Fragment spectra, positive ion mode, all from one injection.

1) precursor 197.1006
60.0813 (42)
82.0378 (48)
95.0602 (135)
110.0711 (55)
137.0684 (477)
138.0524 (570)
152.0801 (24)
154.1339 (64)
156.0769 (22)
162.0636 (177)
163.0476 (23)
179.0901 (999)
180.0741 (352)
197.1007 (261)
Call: Arginine, C6H14N4O2, [M+Na]+, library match (level 2). SMILES N=C(N)NCCCC(N)C(=O)O Isomers are not excluded. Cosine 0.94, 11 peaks. Retention 44 s. Collision energy 30.
Peaks:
197.1007: C6H14N4NaO2+ precursor
180.0741: C6H11N3NaO2+ (NH3 lost)
179.0901: C6H12N4NaO+ (H2O lost)
156.0769: C6H10N3O2+ (H4NNa lost)
138.0524: C5H9NNaO2+ (CH5N3 lost)
137.0684: C5H10N2NaO+ (CH4N2O lost)
110.0711: C5H8N3+ (CH6NNaO2 lost)

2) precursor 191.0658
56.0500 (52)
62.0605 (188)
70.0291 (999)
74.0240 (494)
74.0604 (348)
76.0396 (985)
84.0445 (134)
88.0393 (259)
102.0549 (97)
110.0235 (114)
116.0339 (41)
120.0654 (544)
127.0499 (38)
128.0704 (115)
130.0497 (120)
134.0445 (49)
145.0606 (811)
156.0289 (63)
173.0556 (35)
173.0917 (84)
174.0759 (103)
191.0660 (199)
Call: Likely formula C6H10N2O5 ([M+H]+, ion C6H11N2O5+). Retention 48 s. Collision energy 30.
Structure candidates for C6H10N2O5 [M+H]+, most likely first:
0.31 H-ASP(GLY-OH)-OH, NC(CC(=O)NCC(=O)O)C(=O)O
0.07 NC(CC(=O)O)C(=O)NCC(=O)O
0.62 something else
Peaks:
191.0660: C6H11N2O5+ precursor
156.0289: C6H6NO4+ (H2O + NH3 lost)
145.0606: C5H9N2O3+ (CH2O2 lost)
134.0445: C4H8NO4+ (C2H3NO lost)
130.0497: C5H8NO3+ (CH3NO2 lost)
120.0654: C4H10NO3+ (C2HNO2 lost)
116.0339: C4H6NO3+ (C2H5NO2 lost)
110.0235: C5H4NO2+ (CH7NO3 lost)
102.0549: C4H8NO2+ (C2H3NO3 lost)
88.0393: C3H6NO2+ (C3H5NO3 lost)
84.0445: C4H6NO+ (C2H5NO4 lost)
76.0396: C2H6NO2+ (C4H5NO3 lost)
74.0604: C3H8NO+ (C3H3NO4 lost)
74.0240: C2H4NO2+ (C4H7NO3 lost)
70.0291: C3H4NO+ (C3H7NO4 lost)
62.0605: C2H8NO+ (C4H3NO4 lost)
56.0500: C3H6N+ (C3H5NO5 lost)

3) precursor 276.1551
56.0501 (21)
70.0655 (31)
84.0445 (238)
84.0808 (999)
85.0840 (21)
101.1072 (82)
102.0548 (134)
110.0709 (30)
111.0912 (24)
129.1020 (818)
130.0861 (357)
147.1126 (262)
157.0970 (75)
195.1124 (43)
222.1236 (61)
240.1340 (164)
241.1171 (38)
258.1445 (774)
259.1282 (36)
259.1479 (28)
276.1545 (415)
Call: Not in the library, but it fragments like Alpha-Aspartyl-lysine (NCCCCC(NC(=O)C(N)CC(=O)O)C(=O)O) offset by +14.0157 = +CH2. Ion C11H22N3O5+, neutral C11H21N3O5. The link is tentative. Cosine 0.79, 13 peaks. Retention 42 s. Collision energy 30.
Peaks:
276.1545: C11H22N3O5+ precursor
258.1445: C11H20N3O4+ (H2O lost)
240.1340: C11H18N3O3+ (2 H2O lost)
157.0970: C7H13N2O2+ (C4H9NO3 lost)
147.1126: C6H15N2O2+ (C5H7NO3 lost)
130.0861: C6H12NO2+ (C5H10N2O3 lost)
129.1020: C6H13N2O+ (C5H9NO4 lost)
111.0912: C6H11N2+ (C5H11NO5 lost)
102.0548: C4H8NO2+ (C7H14N2O3 lost)
101.1072: C5H13N2+ (C6H9NO5 lost)
84.0808: C5H10N+ (C6H12N2O5 lost)

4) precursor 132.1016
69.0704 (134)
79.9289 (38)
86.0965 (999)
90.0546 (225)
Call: Likely formula C6H13NO2 ([M+H]+, ion C6H14NO2+). Likely class: Carboxylic acids and derivatives. Retention 52 s. Collision energy 30.
Structure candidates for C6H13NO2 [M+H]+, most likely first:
0.27 Leucine, CC(C)CC(N)C(=O)O
0.06 Isoleucine, CCC(C)C(N)C(=O)O
0.67 something else
Peaks:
90.0546: C3H8NO2+ (C3H6 lost)
86.0965: C5H12N+ (CH2O2 lost)
69.0704: C5H9+ (CH5NO2 lost)

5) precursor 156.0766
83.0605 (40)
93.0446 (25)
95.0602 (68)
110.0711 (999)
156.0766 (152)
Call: Ion formula C6H10N3O2+; adduct and structure open. Possibly formed in the source. Retention 42 s. Collision energy 30.
Peaks:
156.0766: C6H10N3O2+ precursor
110.0711: C5H8N3+ (CH2O2 lost)
95.0602: C5H7N2+ (CH3NO2 lost)

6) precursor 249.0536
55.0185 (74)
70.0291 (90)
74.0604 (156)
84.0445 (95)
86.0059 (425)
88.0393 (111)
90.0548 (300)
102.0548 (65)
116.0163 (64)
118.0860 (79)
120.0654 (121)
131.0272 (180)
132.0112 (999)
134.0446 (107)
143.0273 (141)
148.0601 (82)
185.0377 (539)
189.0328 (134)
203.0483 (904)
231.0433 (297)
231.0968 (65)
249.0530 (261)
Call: Likely formula C8H12N2O5S ([M+H]+, ion C8H13N2O5S+). Likely class: Carboxylic acids and derivatives. Retention 53 s. Collision energy 30.
Peaks:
249.0530: C8H13N2O5S+ precursor
231.0433: C8H11N2O4S+ (H2O lost)
203.0483: C7H11N2O3S+ (CH2O2 lost)
189.0328: C6H9N2O3S+ (C2H4O2 lost)
185.0377: C7H9N2O2S+ (CH2O2 + H2O lost)
148.0601: C5H10NO4+ (C3H3NOS lost)
143.0273: C5H7N2OS+ (C3H6O4 lost)
134.0446: C4H8NO4+ (C4H5NOS lost)
132.0112: C4H6NO2S+ (C4H7NO3 lost)
131.0272: C4H7N2OS+ (C4H6O4 lost)
120.0654: C4H10NO3+ (C4H3NO2S lost)
118.0860: C5H12NO2+ (C3HNO3S lost)
116.0163: C4H6NOS+ (C4H7NO4 lost)
102.0548: C4H8NO2+ (C4H5NO3S lost)
90.0548: C3H8NO2+ (C5H5NO3S lost)
88.0393: C3H6NO2+ (C5H7NO3S lost)
86.0059: C3H4NS+ (C5H9NO5 lost)
84.0445: C4H6NO+ (C4H7NO4S lost)
74.0604: C3H8NO+ (C5H5NO4S lost)
70.0291: C3H4NO+ (C5H9NO4S lost)
55.0185: C3H3O+ (C5H10N2O4S lost)

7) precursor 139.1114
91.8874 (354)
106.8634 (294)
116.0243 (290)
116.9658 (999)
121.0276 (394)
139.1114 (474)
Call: Not annotated. Retention 28 s. Collision energy 30.

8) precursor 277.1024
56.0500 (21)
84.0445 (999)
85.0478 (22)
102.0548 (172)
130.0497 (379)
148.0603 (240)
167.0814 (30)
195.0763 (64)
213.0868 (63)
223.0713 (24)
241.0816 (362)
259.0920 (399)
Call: Likely formula C10H16N2O7 ([M+H]+, ion C10H17N2O7+). Retention 50 s. Collision energy 30.
Structure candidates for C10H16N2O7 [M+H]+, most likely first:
0.19 Glu-glu, NC(CCC(=O)O)C(=O)NC(CCC(=O)O)C(=O)O
0.04 .gamma.-Glutamyl-L-glutamic Acid, NC(CCC(=O)NC(CCC(=O)O)C(=O)O)C(=O)O
0.77 something else
Peaks:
259.0920: C10H15N2O6+ (H2O lost)
241.0816: C10H13N2O5+ (2 H2O lost)
213.0868: C9H13N2O4+ (CH2O2 + H2O lost)
195.0763: C9H11N2O3+ (CH6O4 lost)
148.0603: C5H10NO4+ (C5H7NO3 lost)
130.0497: C5H8NO3+ (C5H9NO4 lost)
102.0548: C4H8NO2+ (C6H9NO5 lost)
84.0445: C4H6NO+ (C6H11NO6 lost)

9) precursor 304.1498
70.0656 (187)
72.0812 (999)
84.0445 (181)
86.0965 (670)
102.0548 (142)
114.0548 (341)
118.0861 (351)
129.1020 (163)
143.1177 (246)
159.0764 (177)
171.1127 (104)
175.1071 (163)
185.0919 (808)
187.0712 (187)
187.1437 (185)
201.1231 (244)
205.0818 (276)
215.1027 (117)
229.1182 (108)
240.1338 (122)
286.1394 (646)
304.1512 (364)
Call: Likely formula C12H21N3O6 ([M+H]+, ion C12H22N3O6+). Retention 55 s. Collision energy 30.
Peaks:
304.1512: C12H22N3O6+ precursor
286.1394: C12H20N3O5+ (H2O lost)
240.1338: C11H18N3O3+ (CH2O2 + H2O lost)
229.1182: C10H17N2O4+ (C2H5NO2 lost)
215.1027: C9H15N2O4+ (C3H7NO2 lost)
205.0818: C7H13N2O5+ (C5H9NO lost)
201.1231: C9H17N2O3+ (C3H5NO3 lost)
187.1437: C9H19N2O2+ (C3H3NO4 lost)
187.0712: C7H11N2O4+ (C5H11NO2 lost)
185.0919: C8H13N2O3+ (C4H9NO3 lost)
175.1071: C7H15N2O3+ (C5H7NO3 lost)
171.1127: C8H15N2O2+ (C4H7NO4 lost)
159.0764: C6H11N2O3+ (C6H11NO3 lost)
143.1177: C7H15N2O+ (C5H7NO5 lost)
129.1020: C6H13N2O+ (C6H9NO5 lost)
118.0861: C5H12NO2+ (C7H10N2O4 lost)
114.0548: C5H8NO2+ (C7H14N2O4 lost)
102.0548: C4H8NO2+
86.0965: C5H12N+
84.0445: C4H6NO+
72.0812: C4H10N+
70.0656: C4H8N+

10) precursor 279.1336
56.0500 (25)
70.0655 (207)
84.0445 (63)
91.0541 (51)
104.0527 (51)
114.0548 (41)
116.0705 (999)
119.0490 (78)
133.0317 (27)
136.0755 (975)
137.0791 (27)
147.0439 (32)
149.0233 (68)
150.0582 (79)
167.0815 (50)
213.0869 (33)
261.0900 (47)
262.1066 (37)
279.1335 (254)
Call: Likely formula C14H18N2O4 ([M+H]+, ion C14H19N2O4+). Likely class: Carboxylic acids and derivatives. Retention 54 s. Collision energy 30.
Structure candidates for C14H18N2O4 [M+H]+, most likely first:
0.30 tyrosyl-proline, NC(Cc1ccc(O)cc1)C(=O)N1CCCC1C(=O)O
0.70 something else
Peaks:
279.1335: C14H19N2O4+ precursor
167.0815: C8H11N2O2+ (C6H8O2 lost)
149.0233: C8H5O3+ (C6H14N2O lost)
136.0755: C8H10NO+ (C6H9NO3 lost)
119.0490: C8H7O+ (C6H12N2O3 lost)
116.0705: C5H10NO2+ (C9H9NO2 lost)
114.0548: C5H8NO2+ (C9H11NO2 lost)
91.0541: C7H7+ (C7H12N2O4 lost)
84.0445: C4H6NO+ (C10H13NO3 lost)
70.0655: C4H8N+

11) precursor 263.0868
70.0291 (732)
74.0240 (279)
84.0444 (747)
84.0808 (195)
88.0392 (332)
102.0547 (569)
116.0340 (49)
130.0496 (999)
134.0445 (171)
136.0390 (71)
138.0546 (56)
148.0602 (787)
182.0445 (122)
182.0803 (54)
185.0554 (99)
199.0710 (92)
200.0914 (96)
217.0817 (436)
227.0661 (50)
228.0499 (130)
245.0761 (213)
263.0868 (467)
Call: Likely formula C9H14N2O7 ([M+H]+, ion C9H15N2O7+). Retention 50 s. Collision energy 30.
Structure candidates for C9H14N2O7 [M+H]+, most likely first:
0.28 beta-Asp-Glu, NC(CC(=O)NC(CCC(=O)O)C(=O)O)C(=O)O
0.04 Asp-Glu, NC(CC(=O)O)C(=O)NC(CCC(=O)O)C(=O)O
0.68 something else
Peaks:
263.0868: C9H15N2O7+ precursor
245.0761: C9H13N2O6+ (H2O lost)
228.0499: C9H10NO6+ (H2O + NH3 lost)
227.0661: C9H11N2O5+ (2 H2O lost)
217.0817: C8H13N2O5+ (CH2O2 lost)
199.0710: C8H11N2O4+ (CH2O2 + H2O lost)
185.0554: C7H9N2O4+ (C2H6O3 lost)
182.0445: C8H8NO4+ (CH7NO3 lost)
148.0602: C5H10NO4+ (C4H5NO3 lost)
138.0546: C7H8NO2+ (C2H7NO5 lost)
136.0390: C7H6NO2+ (C2H9NO5 lost)
134.0445: C4H8NO4+ (C5H7NO3 lost)
130.0496: C5H8NO3+ (C4H7NO4 lost)
116.0340: C4H6NO3+ (C5H9NO4 lost)
102.0547: C4H8NO2+ (C5H7NO5 lost)
88.0392: C3H6NO2+ (C6H9NO5 lost)
84.0808: C5H10N+ (C4H5NO7 lost)
84.0444: C4H6NO+ (C5H9NO6 lost)
74.0240: C2H4NO2+ (C7H11NO5 lost)
70.0291: C3H4NO+ (C6H11NO6 lost)

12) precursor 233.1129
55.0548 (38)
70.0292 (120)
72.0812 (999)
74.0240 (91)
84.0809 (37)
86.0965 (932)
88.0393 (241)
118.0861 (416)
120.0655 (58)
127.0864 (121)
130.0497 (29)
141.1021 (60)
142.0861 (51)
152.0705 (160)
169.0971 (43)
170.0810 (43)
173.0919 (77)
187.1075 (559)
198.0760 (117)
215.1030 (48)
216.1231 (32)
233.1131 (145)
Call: Likely formula C9H16N2O5 ([M+H]+, ion C9H17N2O5+). Retention 52 s. Collision energy 30.
Structure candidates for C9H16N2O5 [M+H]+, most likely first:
0.18 Aspartyl-Valine, CC(C)C(NC(=O)C(N)CC(=O)O)C(=O)O
0.82 something else
Peaks:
233.1131: C9H17N2O5+ precursor
215.1030: C9H15N2O4+ (H2O lost)
198.0760: C9H12NO4+ (H2O + NH3 lost)
187.1075: C8H15N2O3+ (CH2O2 lost)
173.0919: C7H13N2O3+ (C2H4O2 lost)
170.0810: C8H12NO3+ (CH5NO2 lost)
169.0971: C8H13N2O2+ (CH2O2 + H2O lost)
152.0705: C8H10NO2+ (CH7NO3 lost)
142.0861: C7H12NO2+ (C2H5NO3 lost)
141.1021: C7H13N2O+ (C2H4O4 lost)
127.0864: C6H11N2O+ (C3H6O4 lost)
120.0655: C4H10NO3+ (C5H7NO2 lost)
118.0861: C5H12NO2+ (C4H5NO3 lost)
88.0393: C3H6NO2+ (C6H11NO3 lost)
86.0965: C5H12N+ (C4H5NO5 lost)
74.0240: C2H4NO2+ (C7H13NO3 lost)
72.0812: C4H10N+ (C5H7NO5 lost)
70.0292: C3H4NO+ (C6H13NO4 lost)

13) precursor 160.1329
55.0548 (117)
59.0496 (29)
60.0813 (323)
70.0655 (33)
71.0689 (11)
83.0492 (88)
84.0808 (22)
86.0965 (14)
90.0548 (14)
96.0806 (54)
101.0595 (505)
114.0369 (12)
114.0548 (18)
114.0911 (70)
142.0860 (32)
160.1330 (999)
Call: Ion formula C8H18NO2+; adduct and structure open. Retention 52 s. Collision energy 30.
Peaks:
160.1330: C8H18NO2+ precursor
114.0911: C6H12NO+ (C2H6O lost)
101.0595: C5H9O2+ (C3H9N lost)
96.0806: C6H10N+ (C2H8O2 lost)
84.0808: C5H10N+ (C3H8O2 lost)
83.0492: C5H7O+ (C3H11NO lost)
70.0655: C4H8N+ (C4H10O2 lost)
60.0813: C3H10N+ (C5H8O2 lost)
59.0496: C3H7O+ (C5H11NO lost)
55.0548: C4H7+ (C4H11NO2 lost)

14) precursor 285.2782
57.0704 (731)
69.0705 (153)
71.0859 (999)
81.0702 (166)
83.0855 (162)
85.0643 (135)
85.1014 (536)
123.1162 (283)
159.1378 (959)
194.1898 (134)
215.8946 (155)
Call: Likely formula C18H36O2 ([M+H]+, ion C18H37O2+). Retention 23 s. Collision energy 30.
Structure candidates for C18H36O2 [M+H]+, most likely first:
0.07 7-Methyloctyl 7-methyloctanoate, CC(C)CCCCCCOC(=O)CCCCCC(C)C
0.04 nonyl 7-methyloctanoate, CCCCCCCCCOC(=O)CCCCCC(C)C
0.89 something else
Peaks:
159.1378: C9H19O2+ (C9H18 lost)
123.1162: C9H15+ (C9H22O2 lost)
85.1014: C6H13+
85.0643: C5H9O+
83.0855: C6H11+
81.0702: C6H9+
71.0859: C5H11+
69.0705: C5H9+
57.0704: C4H9+

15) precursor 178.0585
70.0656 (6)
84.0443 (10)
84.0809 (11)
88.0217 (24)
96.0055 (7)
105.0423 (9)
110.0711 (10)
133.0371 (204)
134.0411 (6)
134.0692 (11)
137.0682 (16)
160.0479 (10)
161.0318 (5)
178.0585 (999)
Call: Likely formula C6H9N3O2 ([M+Na]+, ion C6H9N3NaO2+). Retention 44 s. Collision energy 30.
Structure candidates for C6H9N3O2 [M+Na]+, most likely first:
0.26 histidine, NC(Cc1c[nH]cn1)C(=O)O
0.74 something else
Peaks:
178.0585: C6H9N3NaO2+ precursor
160.0479: C6H7N3NaO+ (H2O lost)
134.0692: C5H9N3Na+ (CO2 lost)
133.0371: C5H6N2NaO+ (CH3NO lost)
110.0711: C5H8N3+ (CHNaO2 lost)
105.0423: C4H6N2Na+ (C2H3NO2 lost)
84.0443: C4H6NO+ (C2H3N2NaO lost)

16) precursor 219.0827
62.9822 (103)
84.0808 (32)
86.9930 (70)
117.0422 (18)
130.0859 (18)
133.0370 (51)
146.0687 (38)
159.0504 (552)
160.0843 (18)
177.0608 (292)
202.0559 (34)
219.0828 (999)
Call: No confident match or formula. Retention 44 s. Collision energy 30.

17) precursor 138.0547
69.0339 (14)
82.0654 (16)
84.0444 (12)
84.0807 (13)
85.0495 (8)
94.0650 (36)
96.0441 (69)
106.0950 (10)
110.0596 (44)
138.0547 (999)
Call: Ion formula C7H8NO2+; adduct and structure open. Possibly formed in the source. Retention 49 s. Collision energy 30.
Peaks:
138.0547: C7H8NO2+ precursor
110.0596: C6H8NO+ (CO lost)
96.0441: C5H6NO+ (C2H2O lost)
94.0650: C6H8N+ (CO2 lost)
84.0444: C4H6NO+ (C3H2O lost)
82.0654: C5H8N+ (C2O2 lost)
69.0339: C4H5O+ (C3H3NO lost)

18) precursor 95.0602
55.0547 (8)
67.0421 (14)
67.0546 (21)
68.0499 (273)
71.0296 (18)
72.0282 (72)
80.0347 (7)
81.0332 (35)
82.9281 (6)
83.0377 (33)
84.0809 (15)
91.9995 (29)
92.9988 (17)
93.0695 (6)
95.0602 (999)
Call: Ion formula C5H7N2+; adduct and structure open. Possibly formed in the source. Retention 42 s. Collision energy 30.
Peaks:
95.0602: C5H7N2+ precursor
68.0499: C4H6N+ (HCN lost)

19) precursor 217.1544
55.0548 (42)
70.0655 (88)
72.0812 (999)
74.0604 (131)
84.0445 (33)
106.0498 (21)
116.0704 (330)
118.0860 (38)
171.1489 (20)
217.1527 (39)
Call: Likely formula C10H20N2O3 ([M+H]+, ion C10H21N2O3+). Retention 53 s. Collision energy 30.
Peaks:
217.1527: C10H21N2O3+ precursor
116.0704: C5H10NO2+ (C5H11NO lost)
74.0604: C3H8NO+ (C7H13NO2 lost)
72.0812: C4H10N+ (C6H11NO3 lost)
70.0655: C4H8N+ (C6H13NO3 lost)
55.0548: C4H7+ (C6H14N2O3 lost)

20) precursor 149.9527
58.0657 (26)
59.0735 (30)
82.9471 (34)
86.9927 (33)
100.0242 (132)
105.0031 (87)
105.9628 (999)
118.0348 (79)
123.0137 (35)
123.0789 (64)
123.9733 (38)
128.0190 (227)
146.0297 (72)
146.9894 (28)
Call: No confident match or formula. Retention 39 s. Collision energy 30.

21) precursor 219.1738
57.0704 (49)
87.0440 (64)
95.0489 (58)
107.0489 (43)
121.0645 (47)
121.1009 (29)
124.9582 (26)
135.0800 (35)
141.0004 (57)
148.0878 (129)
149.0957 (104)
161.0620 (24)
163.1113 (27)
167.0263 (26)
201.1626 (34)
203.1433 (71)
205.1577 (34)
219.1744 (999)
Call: Ion formula C15H23O+; adduct and structure open. Retention 7 s. Collision energy 30.
Peaks:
219.1744: C15H23O+ precursor
205.1577: C14H21O+ (CH2 lost)
203.1433: C14H19O+ (CH4 lost)
201.1626: C15H21+ (H2O lost)
163.1113: C11H15O+ (C4H8 lost)
149.0957: C10H13O+ (C5H10 lost)
148.0878: C10H12O+•
135.0800: C9H11O+ (C6H12 lost)
121.1009: C9H13+ (C6H10O lost)
121.0645: C8H9O+ (C7H14 lost)
107.0489: C7H7O+ (C8H16 lost)
95.0489: C6H7O+ (C9H16 lost)
57.0704: C4H9+ (C11H14O lost)

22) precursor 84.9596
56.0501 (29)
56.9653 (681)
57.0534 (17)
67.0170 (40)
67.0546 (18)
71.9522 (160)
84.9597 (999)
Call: Not annotated. Retention 40 s. Collision energy 30.

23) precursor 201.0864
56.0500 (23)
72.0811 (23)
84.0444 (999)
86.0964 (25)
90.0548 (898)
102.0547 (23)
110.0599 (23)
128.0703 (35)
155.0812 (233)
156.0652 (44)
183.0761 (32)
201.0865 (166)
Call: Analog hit: Pyroglutamylglycine | O=C(O)CNC(=O)C1CCC(=O)N1 | [M+H]+ | delta +14.0157 | +CH2. Likely C8H12N2O4, observed as [M+H]+. The formula is firmer than the structure. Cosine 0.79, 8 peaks. Retention 50 s. Collision energy 30.
Peaks:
201.0865: C8H13N2O4+ precursor
183.0761: C8H11N2O3+ (H2O lost)
156.0652: C7H10NO3+ (CH3NO lost)
155.0812: C7H11N2O2+ (CH2O2 lost)
128.0703: C6H10NO2+ (C2H3NO2 lost)
110.0599: C6H8NO+ (C2H5NO3 lost)
90.0548: C3H8NO2+ (C5H5NO2 lost)
84.0444: C4H6NO+ (C4H7NO3 lost)
56.0500: C3H6N+ (C5H7NO4 lost)

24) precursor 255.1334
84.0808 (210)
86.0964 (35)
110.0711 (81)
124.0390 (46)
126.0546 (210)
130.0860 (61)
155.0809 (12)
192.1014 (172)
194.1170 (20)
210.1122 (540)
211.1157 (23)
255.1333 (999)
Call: Likely formula C12H18N2O4 ([M+H]+, ion C12H19N2O4+). Likely class: Carboxylic acids and derivatives. Retention 51 s. Collision energy 30.
Structure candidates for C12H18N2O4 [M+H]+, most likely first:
0.30 Pyridosine, Cc1cc(=O)c(O)cn1CCCCC(N)C(=O)O
0.12 Cc1c(O)c(=O)ccn1CCCCC(N)C(=O)O
0.03 Furosine, NC(CCCCNCC(=O)c1ccco1)C(=O)O
0.55 something else
Peaks:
255.1333: C12H19N2O4+ precursor
210.1122: C11H16NO3+ (CH3NO lost)
192.1014: C11H14NO2+ (CH5NO2 lost)
130.0860: C6H12NO2+ (C6H7NO2 lost)
126.0546: C6H8NO2+ (C6H11NO2 lost)
124.0390: C6H6NO2+ (C6H13NO2 lost)
86.0964: C5H12N+ (C7H7NO4 lost)
84.0808: C5H10N+ (C7H9NO4 lost)

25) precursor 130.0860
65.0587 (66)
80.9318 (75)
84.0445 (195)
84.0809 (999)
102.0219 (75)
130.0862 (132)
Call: Ion formula C6H12NO2+; adduct and structure open. Possibly formed in the source. Retention 41 s. Collision energy 30.
Peaks:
130.0862: C6H12NO2+ precursor
84.0809: C5H10N+ (CH2O2 lost)
84.0445: C4H6NO+ (C2H6O lost)

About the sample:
MS platform: Thermo Scientific Q Exactive Plus
